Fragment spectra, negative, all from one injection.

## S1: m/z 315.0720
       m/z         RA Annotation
    75.009          7  C2H3O3-
    85.030          4  C4H5O2-
   108.022         85 C6H4O2-•
   109.030         88  C6H5O2-
   123.045         12  C7H7O2-
   139.040          5  C7H7O3-
   152.012         57 C7H4O4-•
   153.019         67  C7H5O4-
   153.056         17  C8H9O3-
   315.072        100 C13H15O9- (precursor)
What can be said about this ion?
C13H15O9-; most likely C13H16O9 as [M-H]-. No structure assigned. Likely class: Organooxygen compounds. Estimated probability 0.96. CE 27.5.
Candidates for C13H16O9 [M-H]-, with the chance of each: gentisic acid 5-O-beta-glucoside, O=C(O)c1cc(OC2OC(CO)C(O)C(O)C2O)ccc1O: 0.15 | Protocatechuic acid 4-O-beta-glucoside, O=C(O)c1ccc(OC2OC(CO)C(O)C(O)C2O)c(O)c1: 0.04 | 2,3-dihydroxybenzoic acid 3-O-glucoside, O=C(O)c1cccc(OC2OC(CO)C(O)C(O)C2O)c1O: 0.03 | 2,5-dihydroxybenzoic acid 2-O-glucoside, O=C(O)c1cc(O)ccc1OC1OC(CO)C(O)C(O)C1O: 0.03 | other: 0.75

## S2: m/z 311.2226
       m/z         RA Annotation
    58.006          8
    59.014          7  C2H3O2-
   127.077          5 C7H11O2-
   171.103          4 C9H15O3-
   183.139         22 C11H19O2-
   201.113         19 C10H17O4-
   213.150          5 C12H21O3- (C6H10O lost)
   241.145          6 C13H21O4- (C5H10 lost)
   293.212          7 C18H29O3- (H2O lost)
   311.223        100 C18H31O4- (precursor)
Best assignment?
The ion is C18H31O4-. Likely class: Fatty Acyls. Estimated probability 1.00. CE 27.5.

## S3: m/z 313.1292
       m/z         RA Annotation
    72.993         11   C2HO3-
    75.009        100  C2H3O3-
   207.102          4 C12H15O3-
   313.129         71 C15H21O7- (precursor)
What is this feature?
C15H21O7-; most likely C15H22O7 as [M-H]-. No structure assigned. Estimated probability 0.74. CE 27.5.

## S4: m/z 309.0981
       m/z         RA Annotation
    57.034          4
    59.014         11
    91.055          4    C7H7-
   135.045        100  C8H7O2-
   175.025          6
What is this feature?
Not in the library, but it fragments like 5-O-Cinnamoylquinic acid (O=C(C=Cc1ccccc1)OC1CC(O)(C(=O)O)CC(O)C1O) offset by -12.0000 = -C. Likely C15H18O7, observed as [M-H]-. The link is tentative. CE 27.5.

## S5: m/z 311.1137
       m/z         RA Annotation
    59.014        100  C2H3O2-
    71.014          7  C3H3O2-
    85.030          7  C4H5O2-
   101.024          4  C4H5O3-
Annotation?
C15H19O7-; most likely C15H20O7 as [M-H]-. No structure assigned. Estimated probability 0.98. CE 27.5.
Candidates for C15H20O7 [M-H]-, with the chance of each: CC(=O)OCC1OC(OCc2ccccc2)C(O)C(O)C1O: 0.20 | other: 0.80

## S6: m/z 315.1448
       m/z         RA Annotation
    57.035          6   C3H5O-
    69.035         13   C4H5O-
   139.113         18  C9H15O-
   183.103        100 C10H15O3-
   184.106          6
   315.144          6 C15H23O7- (precursor)
What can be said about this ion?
The ion is C15H23O7-. Estimated probability 0.92. CE 27.5.

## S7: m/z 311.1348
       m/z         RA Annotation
    59.014        100  C2H3O2-
    71.014         10  C3H3O2-
    85.030          5  C4H5O2-
   101.024         10  C4H5O3-
   113.024          5  C5H5O3-
   161.045         11  C6H9O5-
   251.113         28 C10H19O7- (C2H4O2 lost)
Best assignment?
The ion is C12H23O9-. Estimated probability 1.00. CE 27.5.

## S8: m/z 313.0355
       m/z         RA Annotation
    65.003          4    C4HO-
    83.014          4  C4H3O2-
   107.014          5
   125.025          7
   151.004          8
   161.024          6  C9H5O3-
   187.004          5
   267.030          3
   295.025         12
   313.035        100 C16H9O7- (precursor)
Identity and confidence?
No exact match. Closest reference: 2-(2,6-Dihydroxyphenyl)-3,5,7-trihydroxychromen-4-one, O=c1c(O)c(-c2c(O)cccc2O)oc2cc(O)cc(O)c12 ([M-H]- 301.0354), shifted by +12.0000 (+C). Formula C16H10O7, [M-H]-. The formula is firmer than the structure. CE 27.5.

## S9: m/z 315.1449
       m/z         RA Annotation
    57.035          5   C3H5O-
    69.035         13   C4H5O-
   139.113         18  C9H15O-
   183.103        100 C10H15O3-
   184.106          5
Identity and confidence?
The ion is C15H23O7-. Estimated probability 0.92. CE 27.5.

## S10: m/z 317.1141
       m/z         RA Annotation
   122.061          5  C7H8NO-
   124.077          4 C7H10NO-
   136.077         12 C8H10NO-
   227.082          9 C13H11N2O2- (C3H6O3 lost)
   240.090          6
   243.113          5
   255.114         28 C15H15N2O2- (CH2O3 lost)
   273.124        100 C15H17N2O3- (CO2 lost)
   274.127          7
   317.114         11 C16H17N2O5- (precursor)
Identity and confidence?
C16H17N2O5-; most likely C16H18N2O5 as [M-H]-. No structure assigned. Estimated probability 0.96. CE 27.5.

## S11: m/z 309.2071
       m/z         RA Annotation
   111.082         28  C7H11O-
   169.123          7 C10H17O2-
   197.118        100 C11H17O3-
   198.121          6
   211.134         11 C12H19O3- (C6H10O lost)
   263.202          9 C17H27O2- (CH2O2 lost)
   291.197         22 C18H27O3- (H2O lost)
   309.207         49 C18H29O4- (precursor)
Annotation?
The ion is C18H29O4-. Estimated probability 1.00. CE 27.5.

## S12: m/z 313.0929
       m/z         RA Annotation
    59.014         11  C2H3O2-
    71.014          9  C3H3O2-
    75.009         57  C2H3O3-
    85.030          8  C4H5O2-
    93.035         38   C6H5O-
   107.050          7   C7H7O-
   123.045          7  C7H7O2-
   149.024         11  C8H5O3-
   151.040         49  C8H7O3-
   313.092        100 C14H17O8- (precursor)
What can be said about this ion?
C14H17O8-; most likely C14H18O8 as [M-H]-. No structure assigned. Likely class: Organooxygen compounds. Estimated probability 0.96. CE 27.5.
Candidates for C14H18O8 [M-H]-, with the chance of each: O=C(O)Cc1ccc(OC2OC(CO)C(O)C(O)C2O)cc1: 0.40 | other: 0.60

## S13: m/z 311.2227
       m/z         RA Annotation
    59.014          3  C2H3O2-
   115.076          1 C6H11O2-
   167.144          4 C11H19O-
   183.139          3 C11H19O2-
   195.139         11 C12H19O2-
   211.134          1 C12H19O3-
   213.150          1 C12H21O3- (C6H10O lost)
   242.152          1
   293.212          7 C18H29O3- (H2O lost)
   311.223        100 C18H31O4- (precursor)
What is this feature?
The ion is C18H31O4-. Likely class: Fatty Acyls. Estimated probability 1.00. CE 27.5.

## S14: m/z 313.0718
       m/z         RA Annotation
    77.040          6    C6H5-
    93.035          5   C6H5O-
   105.035          4   C7H5O-
   121.030          9  C7H5O2-
   123.045         11  C7H7O2-
   133.030         15  C8H5O2-
   149.024          9  C8H5O3-
   176.012          5
   177.019         71  C9H5O4-
   313.072        100 C17H13O6- (precursor)
Identity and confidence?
C17H13O6-; most likely C17H14O6 as [M-H]-. No structure assigned. Estimated probability 1.00. CE 27.5.

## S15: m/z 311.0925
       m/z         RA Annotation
   136.017          6
   145.030         14  C9H5O2-
   149.996          7
   225.056         12 C14H9O3- (C4H6O2 lost)
   253.050         30 C15H9O4- (C3H6O lost)
   267.066          8 C16H11O4- (C2H4O lost)
   281.046          6 C16H9O5- (C2H6 lost)
   296.069         79 C17H12O5-•
   297.073          8
   311.092        100 C18H15O5- (precursor)
What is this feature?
C18H15O5-; most likely C18H16O5 as [M-H]-. No structure assigned. Estimated probability 1.00. CE 27.5.

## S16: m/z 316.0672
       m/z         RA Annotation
   124.017          6
   154.015        100 C6H4NO4-
   316.067         19 C12H14NO9- (precursor)
Annotation?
C12H14NO9-; most likely C12H15NO9 as [M-H]-. No structure assigned. Likely class: Organooxygen compounds. Estimated probability 1.00. CE 27.5.
Candidates for C12H15NO9 [M-H]-, with the chance of each: O=[N+]([O-])c1ccc(O)c(OC2OC(CO)C(O)C(O)C2O)c1 (in silico): 0.07 | O=[N+]([O-])c1ccc(OC2OC(CO)C(O)C(O)C2O)c(O)c1 (in silico): 0.06 | other: 0.87

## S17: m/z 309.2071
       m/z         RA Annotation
    83.014          9  C4H3O2-
   125.097         12  C8H13O-
   139.113         12  C9H15O-
   163.113          8 C11H15O-
   165.129         16 C11H17O-
   209.118         63 C12H17O3-
   247.207         13 C17H27O- (CH2O3 lost)
   291.197        100 C18H27O3- (H2O lost)
   292.201          9
   309.206         34 C18H29O4- (precursor)
Identity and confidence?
The ion is C18H29O4-. Likely class: Fatty Acyls. Estimated probability 1.00. CE 27.5.

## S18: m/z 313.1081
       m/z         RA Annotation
    65.003         15    C4HO-
   149.024         20  C8H5O3-
   149.996         61
   177.019         62  C9H5O4-
   178.023          4
   298.084         80 C17H14O5-•
   299.088          8
   313.108        100 C18H17O5- (precursor)
What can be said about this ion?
C18H17O5-; most likely C18H18O5 as [M-H]-. No structure assigned. Estimated probability 1.00. CE 27.5.

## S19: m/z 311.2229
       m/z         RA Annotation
    59.014          7
    99.082          4
   129.092          6 C7H13O2-
   171.102          6 C9H15O3-
   181.123          5 C11H17O2-
   193.124          4 C12H17O2-
   197.118          7 C11H17O3-
   211.134         17 C12H19O3-
   293.213         20 C18H29O3- (H2O lost)
   311.223        100 C18H31O4- (precursor)
What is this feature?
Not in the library, but it fragments like FA 18:2;O offset by +15.9949 = +O. That gives C18H32O4 ([M-H]-). The link is tentative. CE 27.5.

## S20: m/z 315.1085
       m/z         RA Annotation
   109.029          7  C6H5O2-
   123.045         69  C7H7O2-
   153.020          5  C7H5O4-
   153.056        100  C8H9O3-
   154.059          4
Identity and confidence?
The ion is C14H19O8-. Likely class: Organooxygen compounds. Estimated probability 1.00. CE 27.5.

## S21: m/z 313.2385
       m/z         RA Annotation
    58.006          2
    99.082         18  C6H11O-
   127.077          3 C7H11O2-
   129.092         20 C7H13O2-
   183.139         37 C11H19O2-
   184.142          2
   195.139          3 C12H19O2-
   277.217          3 C18H29O2- (2 H2O lost)
   295.227          8
   313.238        100 C18H33O4- (precursor)
What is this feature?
Lipid FA 18:1;O2 (C18H34O4, [M-H]-), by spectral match. The places of the oxygens and of any double bond are not determined. Class: fatty acid. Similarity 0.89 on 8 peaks. CE 27.5.

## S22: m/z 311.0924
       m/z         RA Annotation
   131.050          7   C9H7O-
   136.017          8
   145.029         14  C9H5O2-
   225.056         14 C14H9O3- (C4H6O2 lost)
   253.050         33 C15H9O4- (C3H6O lost)
   267.066          9 C16H11O4- (C2H4O lost)
   281.045          7 C16H9O5- (C2H6 lost)
   296.069         96 C17H12O5-•
   297.073         10
   311.092        100 C18H15O5- (precursor)
What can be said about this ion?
C18H15O5-; most likely C18H16O5 as [M-H]-. No structure assigned. Estimated probability 1.00. CE 27.5.

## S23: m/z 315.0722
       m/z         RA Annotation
   108.022        100 C6H4O2-•
   109.030         31  C6H5O2-
   152.012         65 C7H4O4-•
   153.019         35  C7H5O4-
   315.072         84 C13H15O9- (precursor)
What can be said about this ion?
C13H15O9-; most likely C13H16O9 as [M-H]-. No structure assigned. Likely class: Organooxygen compounds. Estimated probability 1.00. CE 27.5.
Candidates for C13H16O9 [M-H]-, with the chance of each: gentisic acid 5-O-beta-glucoside, O=C(O)c1cc(OC2OC(CO)C(O)C(O)C2O)ccc1O: 0.15 | Protocatechuic acid 4-O-beta-glucoside, O=C(O)c1ccc(OC2OC(CO)C(O)C(O)C2O)c(O)c1: 0.04 | 2,3-dihydroxybenzoic acid 3-O-glucoside, O=C(O)c1cccc(OC2OC(CO)C(O)C(O)C2O)c1O: 0.03 | 2,5-dihydroxybenzoic acid 2-O-glucoside, O=C(O)c1cc(O)ccc1OC1OC(CO)C(O)C(O)C1O: 0.03 | other: 0.75

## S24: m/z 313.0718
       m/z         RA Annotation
    61.988         12
   107.014         14
   123.009         14
   146.037        100 C9H6O2-•
   151.004         39
   161.061         27 C10H9O2-
   169.014         24  C7H5O5-
   225.056         13 C14H9O3- (C3H4O3 lost)
   298.048         17 C16H10O6-•
   313.071         92 C17H13O6- (precursor)
What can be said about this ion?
The ion is C17H13O6-. Estimated probability 1.00. CE 27.5.

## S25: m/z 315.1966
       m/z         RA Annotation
    71.014        100  C3H3O2-
    83.050         37   C5H7O-
   121.066         13   C8H9O-
   133.066         17   C9H9O-
   151.077         13 C9H11O2-
   201.128         10 C14H17O-
   231.139         12 C15H19O2- (C5H8O lost)
   279.175         21
   297.185         19
   315.196         42 C20H27O3- (precursor)
What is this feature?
The ion is C20H27O3-. Estimated probability 1.00. CE 27.5.

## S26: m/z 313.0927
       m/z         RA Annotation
   151.040        100  C8H7O3-
   152.043          5
   313.093          9 C14H17O8- (precursor)
Best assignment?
C14H17O8-; most likely C14H18O8 as [M-H]-. No structure assigned. Estimated probability 0.99. CE 27.5.

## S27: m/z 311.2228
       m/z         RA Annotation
   129.092          5 C7H13O2-
   139.113          3
   171.103          7 C9H15O3-
   181.123          4 C11H17O2-
   193.123          4 C12H17O2-
   197.118         11 C11H17O3-
   199.134          5 C11H19O3-
   211.134         17 C12H19O3-
   293.212         20 C18H29O3- (H2O lost)
   311.223        100 C18H31O4- (precursor)
Best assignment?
Level 3: related to FA 18:2;O, with +O (+15.9949 Da). That gives C18H32O4 ([M-H]-). Treat the relationship as a lead only. CE 27.5.

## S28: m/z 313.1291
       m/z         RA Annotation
    59.014          6  C2H3O2-
    71.014          5  C3H3O2-
    72.993         11   C2HO3-
    75.009        100  C2H3O3-
    89.024          5  C3H5O3-
   133.051          6  C5H9O4-
   207.103          5 C12H15O3-
   223.061          5
   313.129         75 C15H21O7- (precursor)
Identity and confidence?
C15H21O7-; most likely C15H22O7 as [M-H]-. No structure assigned. Estimated probability 0.71. CE 27.5.

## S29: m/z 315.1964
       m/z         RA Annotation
    83.050          2   C5H7O-
   123.082         17  C8H11O-
   135.082          4  C9H11O-
   173.097          2 C12H13O-
   175.149          2  C13H19-
   219.103          2 C13H15O3- (C7H12 lost)
   269.191          9 C19H25O- (CH2O2 lost)
   270.193          1
   271.206          3
   315.196        100 C20H27O3- (precursor)
Which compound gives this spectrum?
The ion is C20H27O3-. Estimated probability 1.00. CE 27.5.

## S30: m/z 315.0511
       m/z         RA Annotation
   243.030         13 C13H7O5- (C3H4O2 lost)
   255.030         26
   271.025         59
   272.029          6
   300.027        100 C15H8O7-•
   301.031          9
   315.051         55 C16H11O7- (precursor)
Which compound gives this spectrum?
Putatively 3-O-methylquercetin (C16H12O7, [M-H]-): COc1c(-c2ccc(O)c(O)c2)oc2cc(O)cc(O)c2c1=O. Belongs to Phenylpropanoids and polyketides > Flavonoids. CE 27.5.

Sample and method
Organism listed for the study: Biancaea decapetala
Mass spectrometer: Q Exactive
Data set: Reference metabolome of Biancaea decapetala, several tissues, redundant spectra removed
